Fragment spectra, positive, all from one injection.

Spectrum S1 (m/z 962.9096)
	962.909[100.0] [C61H120NO6+ (precursor)]
	959.834[1.3]
	945.887[1.4]
	881.761[0.9]
	880.739[1.9]
	691.659[1.0]
	690.645[0.9]
	689.644[52.4] [C45H85O4+]
	664.635[0.8]
	663.628[45.6] [C43H83O4+]
	661.613[11.7] [C43H81O4+]
	635.594[1.1]
	633.582[18.4] [C41H77O4+]
	607.565[0.6]
	605.550[9.9] [C39H73O4+]
	578.522[0.7]
	577.518[46.1] [C37H69O4+]
	549.488[0.9]
	265.252[0.9]
-> Lipid: TG 58:1 (C61H116O6, [M+NH4]+). Observed at 691 s.

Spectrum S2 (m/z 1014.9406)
	1014.941[100.0] [C65H124NO6+ (precursor)]
	997.917[3.5] [C65H121O6+]
	979.907[0.6]
	743.693[1.1] [C49H91O4+]
	741.673[3.1] [C49H89O4+]
	717.672[17.2] [C47H89O4+]
	715.658[19.6] [C47H87O4+]
	713.644[0.7]
	689.641[2.8] [C45H85O4+]
	687.627[3.4] [C45H83O4+]
	659.595[0.9] [C43H79O4+]
	631.565[0.9] [C41H75O4+]
	629.547[6.2] [C41H73O4+]
	603.533[1.7] [C39H71O4+]
	601.518[13.4] [C39H69O4+]
	575.501[2.4] [C37H67O4+]
-> Lipid: TG 62:3 (C65H120O6, [M+NH4]+). Observed at 695 s.

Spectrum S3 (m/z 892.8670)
	875.838[16.6] [C57H111O5+]
	857.749[1.3]
	647.629[1.5]
	621.617[6.3] [C41H81O3+]
	619.600[87.1] [C41H79O3+]
	618.561[1.5]
	612.606[1.5]
	605.546[15.3]
	604.542[2.0]
	603.539[1.2]
	593.585[100.0] [C39H77O3+]
	593.526[1.5]
	592.537[4.6]
	591.570[30.6] [C39H75O3+]
	579.545[1.0]
	579.524[1.2]
	578.522[1.1]
	577.519[20.1]
	565.551[3.0]
	549.480[1.1]
	59.063[1.0]
-> Best ion formula, uncertain: C57H114NO5+. Observed at 686 s.

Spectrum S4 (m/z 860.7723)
	843.818[5.8]
	842.812[2.5]
	604.534[4.2] [C38H70NO4+]
	603.538[3.3]
	601.518[14.8] [C39H69O4+]
	589.591[7.4] [C40H77O2+]
	589.514[14.6]
	587.577[13.6] [C40H75O2+]
	587.503[25.8] [C38H67O4+]
	578.521[8.6]
	577.520[9.0] [C37H69O4+]
	575.503[36.3] [C37H67O4+]
	573.484[2.2]
	565.496[1.8]
	563.589[2.5]
	563.569[4.4]
	563.499[31.8]
	561.558[100.0] [C38H73O2+]
	561.487[17.1] [C36H65O4+]
	559.547[2.3]
	551.497[1.4]
	549.489[1.5]
	545.521[2.6]
	535.549[1.4]
	533.524[2.1]
	531.513[5.8] [C36H67O2+]
	517.501[3.2]
	505.490[3.1]
	265.252[2.2]
	263.236[1.4]
-> triacylglycerol; TG 51:3; C54H98O6; [M+NH4]+. Sum composition; the individual chains are not resolved. Observed at 678 s.

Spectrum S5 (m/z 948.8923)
	948.884[100.0]
	931.770[3.2]
	913.887[1.9]
	882.762[0.7]
	677.643[1.4] [C44H85O4+]
	675.628[23.9] [C44H83O4+]
	675.530[1.1]
	663.628[0.7]
	661.615[2.1] [C43H81O4+]
	651.541[0.7]
	649.612[21.0] [C42H81O4+]
	649.516[3.3]
	648.631[0.6]
	647.597[3.5] [C42H79O4+]
	633.589[1.8]
	627.536[1.0]
	619.564[2.6] [C40H75O4+]
	605.550[2.6] [C39H73O4+]
	604.535[0.9]
	603.533[7.5]
	602.516[0.6]
	601.522[1.7]
	591.534[2.1] [C38H71O4+]
	578.524[1.2]
	577.518[20.0] [C37H69O4+]
	575.505[0.9]
	563.505[1.1] [C36H67O4+]
	549.484[1.1]
	339.285[1.0]
	88.113[1.6] [C5H14N+]
-> triacylglycerol; TG 57:1; C60H114O6; [M+NH4]+. Observed at 684 s.

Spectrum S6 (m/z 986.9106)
	986.906[100.0] [C63H120NO6+ (precursor)]
	983.752[1.1]
	969.880[9.1] [C63H117O6+]
	951.875[1.2]
	715.653[1.1]
	713.641[3.2] [C47H85O4+]
	689.642[29.1] [C45H85O4+]
	688.630[0.6]
	687.626[42.6] [C45H83O4+]
	685.613[3.4] [C45H81O4+]
	661.611[4.4] [C43H81O4+]
	659.595[10.8] [C43H79O4+]
	657.581[5.4] [C43H77O4+]
	633.578[1.4]
	631.564[8.9] [C41H75O4+]
	629.548[7.7] [C41H73O4+]
	605.548[0.6]
	603.533[11.8] [C39H71O4+]
	601.517[27.2] [C39H69O4+]
	575.500[2.4]
	425.401[0.6]
	265.252[0.6]
	263.238[1.0]
-> Lipid: TG 60:3 (C63H116O6, [M+NH4]+). Sum composition; the individual chains are not resolved. Observed at 678 s.

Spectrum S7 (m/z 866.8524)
	849.824[9.2] [C55H109O5+]
	849.784[2.5]
	808.578[1.6]
	621.609[1.5]
	607.574[1.6]
	594.587[1.6]
	593.586[100.0] [C39H77O3+]
	592.534[3.2]
	586.599[3.0]
	584.574[1.2]
	580.530[1.7]
	579.533[47.4]
	578.527[3.4]
	575.500[1.0]
	566.554[1.0]
	566.521[1.6]
	565.553[24.6] [C37H73O3+]
	551.505[9.9]
	537.533[1.3]
	264.267[3.3]
	253.259[1.0]
-> Best ion formula, uncertain: C55H112NO5+. Observed at 686 s.

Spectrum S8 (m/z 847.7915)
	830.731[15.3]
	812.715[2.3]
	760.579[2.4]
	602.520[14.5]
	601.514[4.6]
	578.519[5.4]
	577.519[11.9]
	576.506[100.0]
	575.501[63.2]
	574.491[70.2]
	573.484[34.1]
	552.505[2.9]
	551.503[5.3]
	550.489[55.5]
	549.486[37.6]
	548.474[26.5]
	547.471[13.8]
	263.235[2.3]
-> Unknown. Observed at 688 s.

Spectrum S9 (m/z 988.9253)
	988.926[100.0] [C63H122NO6+ (precursor)]
	985.767[1.1]
	971.905[3.5] [C63H119O6+]
	717.672[1.9]
	715.660[5.8] [C47H87O4+]
	691.660[4.2] [C45H87O4+]
	690.645[0.7]
	689.643[59.0] [C45H85O4+]
	687.628[5.1] [C45H83O4+]
	663.635[0.8]
	661.612[7.6] [C43H81O4+]
	659.597[5.3] [C43H79O4+]
	633.579[4.1] [C41H77O4+]
	631.565[7.6] [C41H75O4+]
	605.548[2.4] [C39H73O4+]
	603.534[37.9] [C39H71O4+]
	577.522[2.7] [C37H69O4+]
	575.503[3.1] [C37H67O4+]
	265.253[0.9]
-> Lipid: TG 60:2 (C63H118O6, [M+NH4]+). Only the total of carbons and double bonds is known. Observed at 691 s.

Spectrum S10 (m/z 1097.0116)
	1097.017[100.0] [C71H134NO6+ (precursor)]
	1093.515[0.7]
	1079.991[7.4] [C71H131O6+]
	1061.978[0.8]
	825.765[2.7] [C55H101O4+]
	823.750[1.2] [C55H99O4+]
	799.752[20.9] [C53H99O4+]
	798.740[0.6]
	797.736[24.6] [C53H97O4+]
	603.532[0.9]
	601.518[20.3]
	575.503[1.0]
	573.488[1.3]
	461.471[0.5]
-> C71H134NO6+; most likely C71H130O6 as [M+NH4]+. No structure assigned. Likely class: Glycerolipids. Estimated probability 0.98. Observed at 731 s.

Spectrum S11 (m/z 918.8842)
	915.893[1.3]
	901.858[16.9] [C59H113O5+]
	901.813[1.7]
	901.738[1.1]
	647.631[5.2] [C43H83O3+]
	645.615[44.8] [C43H81O3+]
	631.566[4.2]
	621.618[79.6] [C41H81O3+]
	619.600[100.0] [C41H79O3+]
	617.585[34.6] [C41H77O3+]
	605.552[2.6]
	603.532[22.9]
	593.586[8.3] [C39H77O3+]
	591.570[5.8] [C39H75O3+]
	589.554[2.7]
	577.517[3.6]
	575.500[8.3]
	573.490[3.1]
	565.560[1.5]
	88.113[2.0]
	59.063[7.0]
-> Best ion formula, uncertain: C59H116NO5+. Observed at 687 s.

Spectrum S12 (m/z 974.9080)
	974.906[100.0] [C62H120NO6+ (precursor)]
	971.800[0.7]
	957.882[1.5] [C62H117O6+]
	703.655[2.7]
	701.644[9.1] [C46H85O4+]
	689.647[1.5] [C45H85O4+]
	687.624[0.7]
	677.645[7.6] [C44H85O4+]
	676.635[0.6]
	675.627[34.7] [C44H83O4+]
	673.610[2.5] [C44H81O4+]
	661.616[1.1]
	659.593[0.7]
	647.596[1.5] [C42H79O4+]
	645.584[1.2]
	631.568[2.0] [C41H75O4+]
	617.547[0.8]
	605.549[0.7]
	603.533[18.1] [C39H71O4+]
	589.518[2.0] [C38H69O4+]
	577.518[1.2]
	575.503[7.8] [C37H67O4+]
	88.113[0.7]
-> triacylglycerol; TG 59:2; C62H116O6; [M+NH4]+. Sum composition; the individual chains are not resolved. Observed at 684 s.

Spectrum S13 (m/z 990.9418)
	990.941[100.0] [C63H124NO6+ (precursor)]
	909.790[0.5]
	908.778[4.0]
	906.765[0.6]
	905.757[3.2]
	719.694[0.6]
	717.673[24.4] [C47H89O4+]
	691.658[22.7] [C45H87O4+]
	689.645[6.9] [C45H85O4+]
	661.611[1.8] [C43H81O4+]
	633.584[1.4] [C41H77O4+]
	605.549[6.1] [C39H73O4+]
	577.517[20.4] [C37H69O4+]
	549.491[0.7]
-> Level 3: TG 60:1 | C63H120O6 | [M+NH4]+. Observed at 711 s.

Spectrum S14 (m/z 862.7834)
	862.785[100.0] [C54H104NO6+ (precursor)]
	845.818[1.2]
	845.754[2.3]
	603.534[8.0] [C39H71O4+]
	602.522[0.5]
	591.535[3.2] [C38H71O4+]
	590.516[0.5]
	589.579[0.7]
	589.517[30.5] [C38H69O4+]
	588.506[0.8]
	577.519[24.8] [C37H69O4+]
	576.510[0.6]
	575.501[5.4] [C37H67O4+]
	565.590[0.9]
	565.518[4.1] [C36H69O4+]
	564.580[0.8]
	564.516[0.8]
	563.566[1.1]
	563.503[34.3] [C36H67O4+]
	562.488[0.5]
	561.556[0.9]
	561.488[0.5]
	549.492[0.7]
	339.290[0.6]
	265.256[0.9]
-> Level 3: TG 51:2 | C54H100O6 | [M+NH4]+. Sum composition; the individual chains are not resolved. Observed at 684 s.

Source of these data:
Organism or sample type: Mus musculus
Study design: Untargeted lipidomics compares hepatic lipid profiles of wild type and knockout mice fed a high fat diet for 10 weeks. Each sample pooled liver tissue from three mice of the same group.
Sample metadata: medium: high fat diet for 10 weeks; material: liver; genotype: wild type; method: QTOF positive mode
Dataset: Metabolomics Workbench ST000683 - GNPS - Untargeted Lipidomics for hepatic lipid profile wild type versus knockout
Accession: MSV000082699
